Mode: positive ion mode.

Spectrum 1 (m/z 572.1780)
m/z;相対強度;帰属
572.178;100;C24H31N5NaO8S+ (precursor)
240.095;13;C5H14N5O6+
223.068;12;C5H11N4O6+
413.142;8;
328.126;8;C12H18N5O6+
369.152;7;
165.063;6;
385.148;4;
197.089;4;
182.024;2;
213.063;2;
373.147;1;
356.120;1;
179.078;1;C4H11N4O4+
185.068;1;
196.037;1;
199.083;1;C7H11N4O3+
106.065;1;C7H8N+
500.196;1;
Annotation: C24H31N5NaO8S+; most likely C24H31N5O8S as [M+Na]+. No structure assigned. Estimated probability 0.95. RT 6.0 min.

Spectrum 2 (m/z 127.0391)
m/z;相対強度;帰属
127.039;100;C6H7O3+ (precursor)
57.034;29;C3H5O+ loss of C3H2O2
55.019;13;C3H3O+ loss of C3H4O2
71.050;13;C4H7O+ loss of C2O2
53.039;5;C4H5+ loss of C2H2O3
99.044;4;C5H7O2+ loss of CO
81.034;4;C5H5O+ loss of CH2O2
109.048;2;
81.070;2;
109.029;2;C6H5O2+ loss of H2O
82.053;2;
81.045;2;
85.077;2;
109.101;2;
55.055;1;
67.936;1;
109.065;1;
83.049;1;
Annotation: The ion is C6H7O3+. Estimated probability 1.00. RT 6.0 min.

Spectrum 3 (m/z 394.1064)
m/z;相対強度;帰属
189.069;100;C7H13N2O2S+
160.042;69;C6H10NO2S+
217.064;59;
114.037;45;C5H8NS+
235.071;43;C11H11N2O4+
394.106;24;C17H20N3O6S+ (precursor)
135.044;23;C8H7O2+
69.045;22;C3H5N2+
106.065;10;C7H8N+
87.027;9;C4H7S+
366.112;7;C16H20N3O5S+ loss of CO
79.055;7;C6H7+
107.049;7;C7H7O+
143.063;6;
70.066;5;C4H8N+
116.071;5;C5H10NO2+
215.048;5;
152.071;4;C8H10NO2+
350.330;4;
101.035;4;C3H5N2O2+
370.415;4;
52.926;4;
261.256;4;
66.039;4;
142.033;3;
Annotation: C17H20N3O6S+; most likely C17H19N3O6S as [M+H]+. No structure assigned. Estimated probability 0.98. RT 5.8 min.
Possible structures for C17H19N3O6S [M+H]+ (probability): CC1(C)SC2C(NC(=O)NC(C(=O)O)c3ccccc3)C(=O)N2C1C(=O)O (in silico) 0.21; none of these 0.79

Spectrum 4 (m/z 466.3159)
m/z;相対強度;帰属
412.284;100;C23H40O6+•
430.295;98;C26H40NO4+ loss of 2 H2O
466.316;83;C26H44NO6+ (precursor)
448.305;61;
76.040;35;C2H6NO2+
319.242;29;
209.132;27;
337.251;25;
159.117;21;C12H15+
105.070;21;C8H9+
213.163;18;C16H21+
106.065;18;
199.148;17;C15H19+
81.070;16;C6H9+
227.143;15;C16H19O+
93.070;14;C7H9+
158.081;13;C7H12NO3+ from *C(C)CCC(=O)NCC(=O)O
119.086;13;C9H11+
145.101;13;C11H13+
107.086;13;C8H11+
161.132;13;C12H17+
157.101;13;C12H13+
95.086;11;C7H11+
211.148;11;
133.101;11;C10H13+
185.132;10;C14H17+
131.085;10;C10H11+
121.101;10;C9H13+
Annotation: [M+H]+ of glycocholic acid (C26H43NO6); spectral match. CC(CCC(=O)NCC(=O)O)C1CCC2C3C(O)CC4CC(O)CCC4(C)C3CC(O)C12C. Belongs to Lipids and lipid-like molecules / Steroids and steroid derivatives. RT 5.8 min.

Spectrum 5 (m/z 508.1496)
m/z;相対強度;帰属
106.065;100;C7H8N+
350.116;37;
508.149;21;C21H26N5O8S+ (precursor)
292.092;16;
160.042;15;C6H10NO2S+
349.114;14;
174.055;9;C10H8NO2+
114.037;8;C5H8NS+
192.048;8;C10H10NOS+
114.001;6;C4H4NOS+
79.055;5;C6H7+
118.065;4;C8H8N+
72.045;4;C3H6NO+
87.056;4;C3H7N2O+
164.053;4;
264.098;4;
132.044;3;
70.066;2;
71.061;2;
146.060;2;
Annotation: C21H26N5O8S+; most likely C21H25N5O8S as [M+H]+. No structure assigned. Likely class: Peptidomimetics. Estimated probability 0.96. RT 5.8 min.

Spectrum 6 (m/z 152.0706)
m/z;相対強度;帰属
152.070;100;C8H10NO2+ (precursor)
110.060;95;C6H8NO+ loss of C2H2O
88.005;5;
97.010;4;
111.021;3;
111.044;3;C6H7O2+ loss of C2H3N
134.060;2;C8H8NO+ loss of H2O
92.050;2;C6H6N+ loss of C2H4O2
Annotation: [M+H]+, C8H9NO2, CC(=O)Nc1ccc(O)cc1, Acetaminophen [level 2] Ambiguous: 3-Acetamidophenol (CC(=O)Nc1cccc(O)c1) fits too. RT 5.8 min.

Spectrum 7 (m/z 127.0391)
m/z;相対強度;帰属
127.039;100;C6H7O3+ (precursor)
57.034;33;C3H5O+ loss of C3H2O2
55.019;12;C3H3O+ loss of C3H4O2
71.050;10;C4H7O+ loss of C2O2
81.070;5;
53.039;4;C4H5+ loss of C2H2O3
99.044;4;C5H7O2+ loss of CO
109.101;3;
109.028;3;C6H5O2+ loss of H2O
69.070;3;
81.034;3;C5H5O+ loss of CH2O2
109.048;2;
81.045;2;
85.029;2;C4H5O2+ loss of C2H2O
99.092;2;
84.081;2;
109.065;1;
71.014;1;C3H3O2+ loss of C3H4O
109.040;1;
67.055;1;
85.064;1;
Annotation: The ion is C6H7O3+. Estimated probability 1.00. RT 5.7 min.

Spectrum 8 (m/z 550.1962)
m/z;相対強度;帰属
106.065;100;C7H8N+
550.196;31;C24H32N5O8S+ (precursor)
350.116;29;
334.139;26;
391.160;19;C22H23N4OS+
160.042;13;C6H10NO2S+
158.081;9;C7H12NO3+
174.055;8;C10H8NO2+
192.047;8;C10H10NOS+
159.076;7;C6H11N2O3+
114.001;7;C4H4NOS+
130.050;7;C5H8NO3+
114.037;7;C5H8NS+
201.086;7;
129.102;6;C6H13N2O+
306.144;6;
143.081;5;C6H11N2O2+
79.055;5;C6H7+
70.029;4;C3H4NO+
118.065;4;
70.066;3;
175.107;3;
164.053;3;
408.121;2;
Annotation: C24H32N5O8S+; most likely C24H31N5O8S as [M+H]+. No structure assigned. Estimated probability 0.93. RT 6.0 min.

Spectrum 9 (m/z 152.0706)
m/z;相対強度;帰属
152.070;100;C8H10NO2+ (precursor)
110.060;89;C6H8NO+ loss of C2H2O
88.005;8;
97.010;6;
111.021;3;
134.060;3;C8H8NO+ loss of H2O
111.044;3;C6H7O2+ loss of C2H3N
93.034;2;C6H5O+ loss of C2H5NO
Annotation: [M+H]+, C8H9NO2, CC(=O)Nc1ccc(O)cc1, Acetaminophen [level 2] Could also be 3-Acetamidophenol (CC(=O)Nc1cccc(O)c1). RT 6.0 min.

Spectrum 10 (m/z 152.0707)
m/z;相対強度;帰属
152.070;100;C8H10NO2+ (precursor)
110.060;90;C6H8NO+ loss of C2H2O
88.005;7;
97.010;5;
111.020;4;
111.044;3;C6H7O2+ loss of C2H3N
134.060;3;C8H8NO+ loss of H2O
92.050;2;C6H6N+ loss of C2H4O2
Annotation: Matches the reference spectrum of Acetaminophen. Formula C8H9NO2, ion [M+H]+, structure CC(=O)Nc1ccc(O)cc1. The spectrum does not separate it from 3-Acetamidophenol (CC(=O)Nc1cccc(O)c1). RT 5.9 min.

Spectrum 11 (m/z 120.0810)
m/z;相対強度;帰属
120.081;100;C8H10N+ (precursor)
103.055;28;C8H7+ loss of NH3
93.070;8;C7H9+ loss of HCN
74.061;6;
56.050;3;C3H6N+ loss of C5H4
91.055;2;C7H7+ loss of CH3N
102.055;1;
Annotation: The ion is C8H10N+. Estimated probability 1.00. RT 5.9 min.

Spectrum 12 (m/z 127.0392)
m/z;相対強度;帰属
127.039;100;C6H7O3+ (precursor)
57.034;49;C3H5O+ loss of C3H2O2
55.019;12;C3H3O+ loss of C3H4O2
71.050;12;C4H7O+ loss of C2O2
109.101;5;
81.034;5;C5H5O+ loss of CH2O2
99.044;4;C5H7O2+ loss of CO
81.070;4;
53.039;4;C4H5+ loss of C2H2O3
81.045;3;
85.065;3;
67.055;2;
69.071;2;
109.048;2;
109.029;2;
85.029;2;
109.040;2;
109.065;1;
57.071;1;
Annotation: The ion is C6H7O3+. Estimated probability 1.00. RT 5.8 min.

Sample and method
Source: Homo sapiens
Study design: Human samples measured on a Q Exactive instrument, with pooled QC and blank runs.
Run details: method: Q Exactive
Title: data grenoble-08-06-2020-blabla
